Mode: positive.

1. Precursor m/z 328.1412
86.0949	55
95.0859	75	C7H11+
117.0745	69
118.0867	79	C5H12NO2+
120.0807	225	C8H10N+
132.0826	173	C9H10N+
166.0908	197
178.0861	55	C10H12NO2+
197.0938	52
244.1006	55	C14H14NO3+ (loss of CH8O4)
263.2392	156
264.1263	299	C14H18NO4+ (loss of CH2O2 + H2O)
265.2568	110
292.1178	245	C15H18NO5+ (loss of 2 H2O)
310.1300	999	C15H20NO6+ (loss of H2O)
311.1346	119
311.2973	121
328.1432	270	precursor
Assignment: Ion C15H22NO7+, likely [M+H]+ of C15H21NO7; structure open. tR 25 s.
Structure candidates for C15H21NO7 [M+H]+, most likely first: 0.14 O=CC(NC(Cc1ccccc1)C(=O)O)C(O)C(O)C(O)CO; 0.86 not listed

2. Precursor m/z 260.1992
84.0808	69	C5H10N+
86.0962	206	C5H12N+
101.1066	27
121.0923	25
128.0233	20
130.0477	27
132.1033	999	C6H14NO2+
147.1144	48	C6H15N2O2+
202.1224	24
227.0536	24
242.1110	22
242.1457	46
243.1405	32
243.1716	49	C12H23N2O3+ (loss of NH3)
245.1199	24
252.0852	30
252.1626	41
260.1979	204	precursor
Assignment: Ion C12H26N3O3+, likely [M+H]+ of C12H25N3O3; structure open. Class: Carboxylic acids and derivatives. tR 34 s.

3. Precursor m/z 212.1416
83.0596	33
87.0890	32
99.1181	41	C7H15+
102.9676	27
111.0555	27
125.0711	81	C6H9N2O+ (loss of C4H9NO)
129.1000	30
132.1028	70	C6H14NO2+ (loss of C4H4N2)
157.0663	32
167.1208	28
168.1222	55
183.2063	38
184.0392	29
195.1152	999	C10H15N2O2+ (loss of NH3)
196.1172	85
203.1048	34
205.1158	33
212.1428	588	precursor
Assignment: The ion is C10H18N3O2+. tR 36 s.
Structure candidates for C10H17N3O2 [M+H]+, most likely first: 0.28 NCCCC1NC(=O)C2CCCN2C1=O; 0.72 not listed

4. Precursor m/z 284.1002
83.0856	62	C6H11+
110.0363	69	C4H4N3O+
120.0801	73	C8H10N+
135.0309	54
135.1194	79
152.0589	999
153.0414	275	C5H5N4O2+
166.0813	81
199.1484	56
205.1974	57
221.0672	57	C9H9N4O3+ (loss of CH5NO2)
226.0986	57
237.2234	74
238.2345	71
257.2503	76
265.2572	81
275.2584	71
279.1896	76
Assignment: Ion C10H14N5O5+, likely [M+H]+ of C10H13N5O5; structure open. Class: Purine nucleosides. tR 56 s.
Structure candidates for C10H13N5O5 [M+H]+, most likely first: 0.26 Guanosine, Nc1nc2c(ncn2C2OC(CO)C(O)C2O)c(=O)[nH]1; 0.03 Crotonoside, Nc1nc(O)nc2c1ncn2C1OC(CO)C(O)C1O; 0.71 not listed

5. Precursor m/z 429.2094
84.0433	30
86.0972	37
126.0561	222	C6H8NO2+
127.0596	44
138.0564	87	C7H8NO2+
144.0675	141	C6H10NO3+
168.0687	44
186.0779	195	C8H12NO4+
187.0819	41
204.0892	594	C8H14NO5+
205.0915	30
215.1439	36
247.1225	28
250.1308	999	C10H20NO6+
251.1317	83
366.1538	56
412.1843	105	C16H30NO11+ (loss of NH3)
427.1832	41
Assignment: Ion C16H33N2O11+, likely [M+NH4]+ of C16H29NO11; structure open. Class: Organooxygen compounds. tR 98 s.
Structure candidates for C16H29NO11 [M+NH4]+, most likely first: 0.19 CCOC1OC(CO)C(O)C(OC2OC(CO)C(O)C(O)C2O)C1NC(C)=O (in silico); 0.81 not listed

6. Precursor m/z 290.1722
84.0795	183	C5H10N+
86.0967	949	C5H12N+
116.0693	237
120.0681	165
129.1038	203	C6H13N2O+
130.0489	211	C5H8NO3+
132.1037	243	C6H14NO2+
143.1205	999	C7H15N2O+
147.1149	187	C6H15N2O2+
159.0772	458	C6H11N2O3+
164.0689	167
171.1146	591	C8H15N2O2+
173.1295	941	C8H17N2O2+
175.1189	231
201.1241	621	C9H17N2O3+ (loss of C3H7NO2)
272.1617	450	C12H22N3O4+ (loss of H2O)
280.1687	211
288.1964	253
Assignment: Ion C12H24N3O5+, likely [M+H]+ of C12H23N3O5; structure open. tR 101 s.

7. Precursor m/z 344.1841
84.0805	279	C5H10N+
86.0967	631	C5H12N+
116.0717	999	C5H10NO2+
129.1029	383	C6H13N2O+
185.1663	311	C10H21N2O+
201.1274	289	C14H17O+
209.0922	266	C10H13N2O3+
213.1626	358	C11H21N2O2+
215.1415	451	C10H19N2O3+
216.0984	263	C8H14N3O4+
227.1042	343	C10H15N2O4+
228.1372	241	C10H18N3O3+
229.1198	784	C10H17N2O4+
230.1185	272	C14H16NO2+
326.1737	322	C15H24N3O5+ (loss of H2O)
342.1508	234
342.2005	581
344.1839	482	precursor
Assignment: Ion C15H26N3O6+, likely [M+H]+ of C15H25N3O6; structure open. tR 106 s.
Structure candidates for C15H25N3O6 [M+H]+, most likely first: 0.18 Glu-Val-Pro, CC(C)C(NC(=O)C(N)CCC(=O)O)C(=O)N1CCCC1C(=O)O; 0.82 not listed

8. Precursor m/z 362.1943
86.0962	676	C5H12N+
110.0719	242	C5H8N3+
116.0714	262	C5H10NO2+
129.1041	225	C6H13N2O+
132.1028	266	C6H14NO2+
140.0727	246	C7H10NO2+
200.1310	762	C10H18NO3+
203.1047	853	C8H15N2O4+
227.1767	190	C12H23N2O2+
231.1007	999
243.1344	282	C11H19N2O4+
309.1839	531
310.1821	193
325.1753	267
327.1933	284
343.1896	200
360.2161	292
362.1952	813	precursor
Assignment: Ion C15H28N3O7+, likely [M+H]+ of C15H27N3O7; structure open. tR 118 s.

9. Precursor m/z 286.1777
84.0805	62	C5H10N+
86.0960	426	C5H12N+
87.1025	44
116.0713	999	C5H10NO2+
120.0810	181	C8H10N+
129.1029	98	C6H13N2O+
130.0900	85
136.0779	51	C8H10NO+
143.1196	463	C7H15N2O+
147.1114	54
155.0831	76	C7H11N2O2+
158.0935	45	C6H12N3O2+
171.1139	215	C8H15N2O2+
175.1226	67	C11H15N2+
187.1100	54	C8H15N2O3+ (loss of C5H9NO)
201.1262	49	C9H17N2O3+ (loss of C4H7NO)
244.1681	65	C11H22N3O3+ (loss of C2H2O)
286.1772	147	precursor
Assignment: Ion C13H24N3O4+, likely [M+H]+ of C13H23N3O4; structure open. Class: Carboxylic acids and derivatives. tR 127 s.
Structure candidates for C13H23N3O4 [M+H]+, most likely first: 0.26 Gly-Leu-Pro, CC(C)CC(NC(=O)CN)C(=O)N1CCCC1C(=O)O; 0.11 Gly-Ile-Pro, CCC(C)C(NC(=O)CN)C(=O)N1CCCC1C(=O)O; 0.05 CC(C)CC(N)C(=O)NCC(=O)N1CCCC1C(=O)O; 0.58 not listed

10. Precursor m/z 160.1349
84.0820	30
86.0963	779	C5H12N+ (loss of C3H6O2)
87.0996	57
88.8774	33
92.0671	27
97.9677	40
113.9639	49
114.1283	154	C7H16N+ (loss of CH2O2)
118.0295	33
132.0473	35
144.0832	29
160.1348	999	precursor
Assignment: The ion is C8H18NO2+. tR 135 s.

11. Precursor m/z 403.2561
84.0783	184
86.0961	999	C5H12N+
120.0804	145	C8H10N+
129.1035	330	C6H13N2O+
136.0753	144	C8H10NO+
143.1186	493	C7H15N2O+
157.1351	177	C8H17N2O+
171.1145	449	C8H15N2O2+
199.1066	132
201.1255	143	C9H17N2O3+
215.1446	249	C15H19O+
233.1523	797
284.1969	454	C14H26N3O3+
286.1387	138	C12H20N3O5+
385.2442	372	C18H33N4O5+ (loss of H2O)
401.1886	141
401.2315	170
403.2573	478	precursor
Assignment: Ion C18H35N4O6+, likely [M+H]+ of C18H34N4O6; structure open. tR 145 s.

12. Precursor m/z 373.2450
84.0429	227
86.0960	999	C5H12N+
110.0703	239	C5H8N3+
120.0819	239	C8H10N+
129.0648	191	C5H9N2O2+
129.1037	522	C6H13N2O+
132.1039	592	C6H14NO2+
169.1365	199	C9H17N2O+
171.1133	312	C8H15N2O2+
173.1301	196	C8H17N2O2+
201.1257	254	C9H17N2O3+
203.1415	381	C9H19N2O3+
216.0780	234
242.1530	224
243.0898	471
355.2299	199
371.2307	294
373.2422	399	precursor
Assignment: Ion C17H33N4O5+, likely [M+H]+ of C17H32N4O5; structure open. tR 145 s.

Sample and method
Species: Mus musculus
Acquired on: maXis
Preparation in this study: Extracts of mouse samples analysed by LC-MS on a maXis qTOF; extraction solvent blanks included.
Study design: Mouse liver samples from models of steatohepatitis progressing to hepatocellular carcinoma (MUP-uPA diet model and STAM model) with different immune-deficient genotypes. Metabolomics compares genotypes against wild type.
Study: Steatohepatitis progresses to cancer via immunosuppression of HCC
